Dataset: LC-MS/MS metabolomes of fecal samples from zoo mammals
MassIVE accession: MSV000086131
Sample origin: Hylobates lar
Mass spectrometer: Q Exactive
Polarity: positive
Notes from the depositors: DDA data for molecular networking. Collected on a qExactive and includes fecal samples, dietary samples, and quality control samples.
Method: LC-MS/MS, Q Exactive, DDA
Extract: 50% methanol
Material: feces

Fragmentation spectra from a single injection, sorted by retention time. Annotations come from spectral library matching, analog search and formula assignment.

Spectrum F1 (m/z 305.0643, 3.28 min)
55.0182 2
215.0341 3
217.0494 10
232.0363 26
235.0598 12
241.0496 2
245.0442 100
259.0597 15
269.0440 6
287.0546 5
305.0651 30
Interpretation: Ion formula C15H13O7+; adduct and structure open. Estimated probability 0.99.
Peak assignments: 217.0494 C12H9O4+ | 232.0363 C12H8O5+• | 235.0598 C12H11O5+ | 245.0442 C13H9O5+ | 259.0597 C14H11O5+ | 269.0440 C15H9O5+ | 287.0546 C15H11O6+ | 305.0651 precursor

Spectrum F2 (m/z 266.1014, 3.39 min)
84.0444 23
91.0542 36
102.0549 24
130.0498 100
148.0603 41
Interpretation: C13H15NO5, seen as [M+H]+. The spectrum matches N-Phenylacetylglutamic acid, O=C(O)CCC(NC(=O)Cc1ccccc1)C(=O)O (MSI level 2).
Peak assignments: 84.0444 C4H6NO+ | 91.0542 C7H7+ benzyl/tropylium | 102.0549 C4H8NO2+ | 130.0498 C5H8NO3+ | 148.0603 C5H10NO4+

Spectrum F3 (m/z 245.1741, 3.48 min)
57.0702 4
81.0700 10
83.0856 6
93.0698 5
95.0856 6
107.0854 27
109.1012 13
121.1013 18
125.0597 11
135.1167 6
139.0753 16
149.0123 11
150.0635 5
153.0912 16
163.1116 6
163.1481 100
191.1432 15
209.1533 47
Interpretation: Ion C13H25O4+, likely [M+H]+ of C13H24O4; structure open. Estimated probability 0.97.
Peak assignments: 57.0702 C4H9+ | 81.0700 C6H9+ | 83.0856 C6H11+ | 93.0698 C7H9+ | 95.0856 C7H11+ | 107.0854 C8H11+ | 109.1012 C8H13+ | 121.1013 C9H13+ | 125.0597 C7H9O2+ | 135.1167 C10H15+ | 163.1116 C11H15O+ | 163.1481 C12H19+ | 191.1432 C13H19O+ | 209.1533 C13H21O2+

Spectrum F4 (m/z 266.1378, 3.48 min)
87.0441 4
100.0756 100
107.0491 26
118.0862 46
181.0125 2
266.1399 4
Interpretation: Ion formula C14H20NO4+; adduct and structure open. Estimated probability 1.00.
Peak assignments: 87.0441 C4H7O2+ | 100.0756 C5H10NO+ | 107.0491 C7H7O+ | 118.0862 C5H12NO2+ | 266.1399 precursor

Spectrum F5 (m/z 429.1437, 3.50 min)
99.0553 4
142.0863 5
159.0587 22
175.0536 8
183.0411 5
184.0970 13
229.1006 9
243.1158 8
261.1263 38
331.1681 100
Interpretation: Ion C15H30N2O8PS+, likely [M+H]+ of C15H29N2O8PS; structure open. Class: Carboxylic acids and derivatives. Estimated probability 0.93.
Peak assignments: 99.0553 C4H7N2O+ | 142.0863 C7H12NO2+ | 159.0587 C6H11N2OS+ | 183.0411 C5H12O5P+ | 184.0970 C9H14NO3+ | 229.1006 C10H17N2O2S+ | 243.1158 C11H19N2O2S+ | 261.1263 C11H21N2O3S+ | 331.1681 C15H27N2O4S+
Chance of each structure for C15H29N2O8PS [M+H]+: butanoyl-4'-phosphopantetheine, CCCC(=O)SCCNC(=O)CCNC(=O)C(O)C(C)(C)COP(=O)(O)O, p=0.48 | none of these, p=0.52

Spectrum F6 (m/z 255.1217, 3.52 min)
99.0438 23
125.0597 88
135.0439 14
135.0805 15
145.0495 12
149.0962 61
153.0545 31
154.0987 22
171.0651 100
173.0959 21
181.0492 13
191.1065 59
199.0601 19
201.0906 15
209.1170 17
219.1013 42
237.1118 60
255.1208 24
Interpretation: Ion C13H19O5+, likely [M+H]+ of C13H18O5; structure open. Estimated probability 0.91.
Peak assignments: 99.0438 C5H7O2+ | 125.0597 C7H9O2+ | 135.0439 C8H7O2+ | 135.0805 C9H11O+ | 145.0495 C6H9O4+ | 149.0962 C10H13O+ | 153.0545 C8H9O3+ | 171.0651 C8H11O4+ | 173.0959 C12H13O+ | 181.0492 C9H9O4+ | 191.1065 C12H15O2+ | 199.0601 C9H11O5+ | 201.0906 C13H13O2+ | 209.1170 C12H17O3+ | 219.1013 C13H15O3+ | 237.1118 C13H17O4+ | 255.1208 precursor
Chance of each structure for C13H18O5 [M+H]+: CC(=O)C(CC(=O)O)C1=C(O)CC(C)(C)CC1=O, p=0.09 | CC12CCC3CCCC4CC(=O)OC(O1)C34OO2, p=0.04 | none of these, p=0.87

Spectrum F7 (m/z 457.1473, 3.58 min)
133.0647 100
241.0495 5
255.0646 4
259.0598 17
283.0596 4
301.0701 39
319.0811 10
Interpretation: The ion is best explained as C24H25O9+.
Peak assignments: 133.0647 C9H9O+ | 241.0495 C14H9O4+ | 259.0598 C14H11O5+ | 283.0596 C16H11O5+ | 301.0701 C16H13O6+ | 319.0811 C16H15O7+

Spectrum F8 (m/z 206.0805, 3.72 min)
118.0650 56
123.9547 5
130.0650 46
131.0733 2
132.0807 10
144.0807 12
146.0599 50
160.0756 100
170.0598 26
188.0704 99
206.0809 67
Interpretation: [M+H]+, C11H11NO3, O=C(O)C(O)Cc1c[nH]c2ccccc12, Indolelactic acid [level 2].
Peak assignments: 118.0650 C8H8N+ | 130.0650 C9H8N+ indolylmethyl (quinolinium) | 132.0807 C9H10N+ | 144.0807 C10H10N+ | 146.0599 C9H8NO+ | 160.0756 C10H10NO+ | 170.0598 C11H8NO+ | 188.0704 C11H10NO2+ | 206.0809 precursor

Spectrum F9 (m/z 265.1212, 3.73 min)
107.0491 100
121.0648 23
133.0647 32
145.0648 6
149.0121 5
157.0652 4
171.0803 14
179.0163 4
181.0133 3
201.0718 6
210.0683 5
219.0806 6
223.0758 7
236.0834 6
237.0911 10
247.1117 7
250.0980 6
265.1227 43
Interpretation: Ion formula C18H17O2+; adduct and structure open. Estimated probability 1.00.
Peak assignments: 107.0491 C7H7O+ | 121.0648 C8H9O+ | 133.0647 C9H9O+ | 145.0648 C10H9O+ | 157.0652 C11H9O+ | 171.0803 C12H11O+ | 219.0806 C16H11O+ | 223.0758 C15H11O2+ | 237.0911 C16H13O2+ | 247.1117 C18H15O+ | 265.1227 precursor
Chance of each structure: 5,6,11,12-tetrahydrochrysene-2,8-diol, Oc1ccc2c(c1)CCC1=C2CCc2cc(O)ccc21 as [M+H]+, p=0.06 | 3'-methyl-2,2'-spirobi[1,3-dihydroindene]-1',5,5'-triol, CC1c2cc(O)ccc2C(O)C12Cc1ccc(O)cc1C2 as [M+H-H2O]+, p=0.04 | none of these, p=0.90

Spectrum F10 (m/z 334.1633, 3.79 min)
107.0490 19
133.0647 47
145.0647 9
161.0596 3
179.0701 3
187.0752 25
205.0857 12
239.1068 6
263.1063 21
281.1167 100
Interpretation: Ion formula C18H24NO5+; adduct and structure open. Estimated probability 1.00.
Peak assignments: 107.0490 C7H7O+ | 133.0647 C9H9O+ | 145.0647 C10H9O+ | 187.0752 C12H11O2+ | 205.0857 C12H13O3+ | 239.1068 C16H15O2+ | 263.1063 C18H15O2+ | 281.1167 C18H17O3+

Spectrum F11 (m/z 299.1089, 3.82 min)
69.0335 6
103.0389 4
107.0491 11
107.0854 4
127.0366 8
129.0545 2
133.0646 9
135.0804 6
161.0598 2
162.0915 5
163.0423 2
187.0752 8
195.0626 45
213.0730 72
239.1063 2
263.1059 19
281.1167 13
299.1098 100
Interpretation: Ion C12H20NaO7+, likely [M+Na]+ of C12H20O7; structure open. Estimated probability 0.97.
Peak assignments: 69.0335 C4H5O+ | 103.0389 C4H7O3+ | 107.0491 C7H7O+ | 107.0854 C8H11+ | 127.0366 C4H8NaO3+ | 133.0646 C9H9O+ | 135.0804 C9H11O+ | 195.0626 C8H12NaO4+ | 213.0730 C8H14NaO5+ | 299.1098 precursor
Chance of each structure for C12H20O7 [M+Na]+: 3R-[3R-(3R-Hydroxybutyryloxy)-butyryloxy)buteric acid, CC(O)CC(=O)OC(C)CC(=O)OC(C)CC(=O)O, p=0.44 | 2-[3-(4-hydroxybutanoyloxy)butanoyloxy]butanoic acid, CCC(OC(=O)CC(C)OC(=O)CCCO)C(=O)O, p=0.04 | none of these, p=0.52

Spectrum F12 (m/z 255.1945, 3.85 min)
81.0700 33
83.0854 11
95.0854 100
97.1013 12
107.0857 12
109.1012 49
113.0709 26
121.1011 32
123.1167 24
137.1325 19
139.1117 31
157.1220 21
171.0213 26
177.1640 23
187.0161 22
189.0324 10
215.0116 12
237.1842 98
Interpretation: Ion formula C15H27O3+; adduct and structure open. Estimated probability 0.96.
Peak assignments: 81.0700 C6H9+ | 83.0854 C6H11+ | 95.0854 C7H11+ | 97.1013 C7H13+ | 107.0857 C8H11+ | 109.1012 C8H13+ | 121.1011 C9H13+ | 123.1167 C9H15+ | 137.1325 C10H17+ | 139.1117 C9H15O+ | 157.1220 C9H17O2+ | 177.1640 C13H21+ | 237.1842 C15H25O2+

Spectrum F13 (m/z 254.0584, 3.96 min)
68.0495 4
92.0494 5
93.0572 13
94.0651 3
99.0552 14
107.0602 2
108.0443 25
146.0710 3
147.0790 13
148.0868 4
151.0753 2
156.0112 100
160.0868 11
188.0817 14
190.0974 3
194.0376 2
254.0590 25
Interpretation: Ion C10H12N3O3S+, likely [M+H]+ of C10H11N3O3S; structure open. Class: Benzene and substituted derivatives. Estimated probability 1.00.
Peak assignments: 68.0495 C4H6N+ | 92.0494 C6H6N+ | 93.0572 C6H7N+• | 99.0552 C4H7N2O+ | 108.0443 C6H6NO+ | 147.0790 C8H9N3+• | 156.0112 C6H6NO2S+ | 160.0868 C9H10N3+ | 188.0817 C10H10N3O+ | 254.0590 precursor

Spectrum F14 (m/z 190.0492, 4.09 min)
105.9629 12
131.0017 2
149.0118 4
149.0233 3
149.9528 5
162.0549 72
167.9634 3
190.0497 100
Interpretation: Ion C10H8NO3+, likely [M+H]+ of C10H7NO3; structure open. Estimated probability 0.97.
Peak assignments: 149.0233 C8H5O3+ | 162.0549 C9H8NO2+ | 190.0497 precursor
Chance of each structure for C10H7NO3 [M+H]+: Kynurenic acid, O=C(O)c1cc(=O)c2ccccc2[nH]1, p=0.30 | 8-hydroxy-2-quinolinecarboxylic acid, O=C(O)c1ccc2cccc(O)c2n1, p=0.07 | none of these, p=0.63

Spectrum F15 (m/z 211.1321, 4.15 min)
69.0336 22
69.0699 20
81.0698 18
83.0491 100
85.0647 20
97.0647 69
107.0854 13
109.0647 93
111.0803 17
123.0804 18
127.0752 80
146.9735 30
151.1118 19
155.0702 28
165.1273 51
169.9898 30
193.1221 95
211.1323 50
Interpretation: Ion formula C12H19O3+; adduct and structure open. Estimated probability 1.00.
Peak assignments: 69.0336 C4H5O+ | 69.0699 C5H9+ | 81.0698 C6H9+ | 83.0491 C5H7O+ | 85.0647 C5H9O+ | 97.0647 C6H9O+ | 107.0854 C8H11+ | 109.0647 C7H9O+ | 111.0803 C7H11O+ | 123.0804 C8H11O+ | 127.0752 C7H11O2+ | 151.1118 C10H15O+ | 155.0702 C8H11O3+ | 165.1273 C11H17O+ | 193.1221 C12H17O2+ | 211.1323 precursor

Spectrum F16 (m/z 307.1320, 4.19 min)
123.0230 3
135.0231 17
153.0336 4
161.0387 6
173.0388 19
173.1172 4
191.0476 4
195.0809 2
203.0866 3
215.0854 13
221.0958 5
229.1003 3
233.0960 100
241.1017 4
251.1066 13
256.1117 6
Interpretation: Formula only (level 4): ion C20H19O3+; adduct uncertain.
Peak assignments: 215.0854 C17H11+ | 221.0958 C16H13O+ | 233.0960 C17H13O+ | 241.1017 C19H13+ | 251.1066 C17H15O2+

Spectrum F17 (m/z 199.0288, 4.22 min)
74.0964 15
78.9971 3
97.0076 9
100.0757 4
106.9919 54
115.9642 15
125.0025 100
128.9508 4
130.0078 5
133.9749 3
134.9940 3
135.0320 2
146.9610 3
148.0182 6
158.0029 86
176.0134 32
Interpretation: Unassigned.

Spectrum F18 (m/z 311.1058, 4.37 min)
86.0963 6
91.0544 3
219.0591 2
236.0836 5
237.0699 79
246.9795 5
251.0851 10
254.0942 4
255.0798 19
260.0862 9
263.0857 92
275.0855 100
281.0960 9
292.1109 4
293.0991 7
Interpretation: The ion is best explained as C22H15O2+.
Peak assignments: 251.0851 C20H11+ | 255.0798 C19H11O+ | 263.0857 C21H11+ | 281.0960 C21H13O+

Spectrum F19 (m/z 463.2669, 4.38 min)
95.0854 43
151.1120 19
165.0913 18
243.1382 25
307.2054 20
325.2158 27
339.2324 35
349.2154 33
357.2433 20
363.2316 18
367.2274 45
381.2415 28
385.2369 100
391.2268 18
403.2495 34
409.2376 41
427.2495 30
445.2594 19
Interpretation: Ion formula C26H39O7+; adduct and structure open. Estimated probability 0.96.
Peak assignments: 95.0854 C7H11+ | 151.1120 C10H15O+ | 165.0913 C10H13O2+ | 243.1382 C16H19O2+ | 325.2158 C22H29O2+ | 339.2324 C23H31O2+ | 349.2154 C24H29O2+ | 357.2433 C23H33O3+ | 363.2316 C25H31O2+ | 367.2274 C24H31O3+ | 381.2415 C25H33O3+ | 385.2369 C24H33O4+ | 391.2268 C26H31O3+ | 409.2376 C26H33O4+ | 445.2594 C26H37O6+

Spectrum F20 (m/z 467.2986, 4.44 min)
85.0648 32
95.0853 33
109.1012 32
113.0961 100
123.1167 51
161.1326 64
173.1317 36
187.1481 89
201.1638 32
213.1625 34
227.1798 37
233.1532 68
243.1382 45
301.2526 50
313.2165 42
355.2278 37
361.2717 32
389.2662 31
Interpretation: Ion formula C26H43O7+; adduct and structure open. Estimated probability 0.92.
Peak assignments: 85.0648 C5H9O+ | 95.0853 C7H11+ | 109.1012 C8H13+ | 113.0961 C7H13O+ | 123.1167 C9H15+ | 161.1326 C12H17+ | 173.1317 C13H17+ | 187.1481 C14H19+ | 201.1638 C15H21+ | 227.1798 C17H23+ | 233.1532 C15H21O2+ | 243.1382 C16H19O2+ | 301.2526 C21H33O+ | 355.2278 C23H31O3+

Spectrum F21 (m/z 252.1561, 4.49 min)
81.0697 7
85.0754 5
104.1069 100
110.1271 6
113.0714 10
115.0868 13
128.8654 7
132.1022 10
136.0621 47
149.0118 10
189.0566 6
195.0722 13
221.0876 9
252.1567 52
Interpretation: Ion formula C12H23NNaO3+; adduct and structure open. This ion alone may not settle the call. Estimated probability 0.98.
Peak assignments: 81.0697 C6H9+ | 104.1069 C5H14NO+ | 132.1022 C6H14NO2+ | 252.1567 precursor

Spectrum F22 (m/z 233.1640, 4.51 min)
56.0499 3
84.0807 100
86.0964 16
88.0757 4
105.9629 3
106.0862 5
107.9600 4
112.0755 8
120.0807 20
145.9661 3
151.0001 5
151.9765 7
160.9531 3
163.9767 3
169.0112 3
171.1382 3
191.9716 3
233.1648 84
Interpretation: Ion C14H21N2O+, likely [M+H]+ of C14H20N2O; structure open. Estimated probability 0.91.
Peak assignments: 84.0807 C5H10N+ | 86.0964 C5H12N+ | 112.0755 C6H10NO+ | 120.0807 C8H10N+ | 233.1648 precursor
Chance of each structure for C14H20N2O [M+H]+: Cc1cccc(C)c1NC(=O)CN(C)C1CC1 (in silico), p=0.10 | none of these, p=0.90

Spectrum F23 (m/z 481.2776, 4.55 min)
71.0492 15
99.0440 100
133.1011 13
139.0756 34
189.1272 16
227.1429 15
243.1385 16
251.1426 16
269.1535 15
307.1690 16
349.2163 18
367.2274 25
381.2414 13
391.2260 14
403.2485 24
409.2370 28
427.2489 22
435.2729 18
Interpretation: Ion formula probably C26H41O8+. Estimated probability 0.78.
Peak assignments: 71.0492 C4H7O+ | 99.0440 C5H7O2+ | 133.1011 C10H13+ | 139.0756 C8H11O2+ | 189.1272 C13H17O+ | 227.1429 C16H19O+ | 243.1385 C16H19O2+ | 251.1426 C18H19O+ | 349.2163 C24H29O2+ | 367.2274 C24H31O3+ | 381.2414 C25H33O3+ | 391.2260 C26H31O3+ | 403.2485 C24H35O5+ | 409.2370 C26H33O4+ | 427.2489 C26H35O5+ | 435.2729 C25H39O6+

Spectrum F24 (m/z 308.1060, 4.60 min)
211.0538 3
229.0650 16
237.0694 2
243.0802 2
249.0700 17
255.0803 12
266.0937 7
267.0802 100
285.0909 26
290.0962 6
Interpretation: The ion is best explained as C22H14NO+.
Peak assignments: 229.0650 C17H9O+ | 255.0803 C19H11O+ | 267.0802 C20H11O+ | 290.0962 C22H12N+

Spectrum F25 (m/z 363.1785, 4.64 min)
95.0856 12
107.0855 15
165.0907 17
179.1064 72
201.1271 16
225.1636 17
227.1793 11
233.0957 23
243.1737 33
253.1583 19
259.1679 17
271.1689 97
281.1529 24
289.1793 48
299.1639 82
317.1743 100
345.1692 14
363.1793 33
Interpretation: Ion C20H27O6+, likely [M+H]+ of C20H26O6; structure open. Estimated probability 0.82.
Peak assignments: 95.0856 C7H11+ | 107.0855 C8H11+ | 165.0907 C10H13O2+ | 179.1064 C11H15O2+ | 201.1271 C14H17O+ | 225.1636 C17H21+ | 227.1793 C17H23+ | 233.0957 C17H13O+ | 243.1737 C17H23O+ | 253.1583 C18H21O+ | 271.1689 C18H23O2+ | 281.1529 C19H21O2+ | 289.1793 C18H25O3+ | 299.1639 C19H23O3+ | 317.1743 C19H25O4+ | 345.1692 C20H25O5+ | 363.1793 precursor

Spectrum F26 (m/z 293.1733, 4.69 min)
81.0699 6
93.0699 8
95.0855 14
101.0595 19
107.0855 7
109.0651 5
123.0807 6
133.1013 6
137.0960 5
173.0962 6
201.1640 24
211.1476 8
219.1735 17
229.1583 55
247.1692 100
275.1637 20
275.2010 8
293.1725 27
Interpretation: Level 3: related to the [M+H]+ ion of a known compound, CC(C(=O)O)=C1CCC2(C)CCC(O)C(C)C2C1=O, with +C2H2 (+26.0157 Da). So [M+H]+ of C17H24O4. Likely change: C2H2 more (two carbons and a double bond). The formula is firmer than the structure.
Peak assignments: 81.0699 C6H9+ | 93.0699 C7H9+ | 95.0855 C7H11+ | 107.0855 C8H11+ | 109.0651 C7H9O+ | 123.0807 C8H11O+ | 133.1013 C10H13+ | 137.0960 C9H13O+ | 173.0962 C12H13O+ | 201.1640 C15H21+ | 211.1476 C16H19+ | 219.1735 C15H23O+ | 229.1583 C16H21O+ | 247.1692 C16H23O2+ | 275.1637 C17H23O3+ | 293.1725 precursor

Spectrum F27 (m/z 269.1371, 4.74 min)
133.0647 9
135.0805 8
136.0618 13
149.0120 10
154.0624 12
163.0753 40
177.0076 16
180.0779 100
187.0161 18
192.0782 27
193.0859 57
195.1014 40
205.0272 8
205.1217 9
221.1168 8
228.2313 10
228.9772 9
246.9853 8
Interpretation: Ion C14H21O5+, likely [M+H]+ of C14H20O5; structure open. Estimated probability 0.97.
Peak assignments: 133.0647 C9H9O+ | 135.0805 C9H11O+ | 154.0624 C8H10O3+• | 163.0753 C10H11O2+ | 180.0779 C10H12O3+• | 192.0782 C11H12O3+• | 193.0859 C11H13O3+ | 195.1014 C11H15O3+ | 205.1217 C13H17O2+ | 221.1168 C13H17O3+

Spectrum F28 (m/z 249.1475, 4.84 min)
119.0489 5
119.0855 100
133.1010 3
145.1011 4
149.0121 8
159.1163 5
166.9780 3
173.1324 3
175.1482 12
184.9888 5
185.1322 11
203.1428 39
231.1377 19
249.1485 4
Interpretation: Ion C15H21O3+, likely [M+H]+ of C15H20O3; structure open. Estimated probability 0.98.
Peak assignments: 119.0489 C8H7O+ | 119.0855 C9H11+ | 159.1163 C12H15+ | 175.1482 C13H19+ | 185.1322 C14H17+ | 203.1428 C14H19O+ | 231.1377 C15H19O2+ | 249.1485 precursor

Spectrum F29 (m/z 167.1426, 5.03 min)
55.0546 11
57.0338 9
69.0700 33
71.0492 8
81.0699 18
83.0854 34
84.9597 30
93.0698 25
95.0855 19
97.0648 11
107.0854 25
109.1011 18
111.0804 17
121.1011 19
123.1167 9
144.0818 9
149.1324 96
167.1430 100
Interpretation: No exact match. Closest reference: 12-Hydroxy lauric acid, O=C(O)CCCCCCCCCCCO ([M+H-2H2O]+ 181.1587), shifted by -14.0157 (-CH2). That gives C11H19O+. The scaffold is a hypothesis.
Peak assignments: 55.0546 C4H7+ | 57.0338 C3H5O+ | 69.0700 C5H9+ | 71.0492 C4H7O+ | 81.0699 C6H9+ | 83.0854 C6H11+ | 93.0698 C7H9+ | 95.0855 C7H11+ | 97.0648 C6H9O+ | 107.0854 C8H11+ | 109.1011 C8H13+ | 111.0804 C7H11O+ | 121.1011 C9H13+ | 123.1167 C9H15+ | 149.1324 C11H17+ | 167.1430 precursor
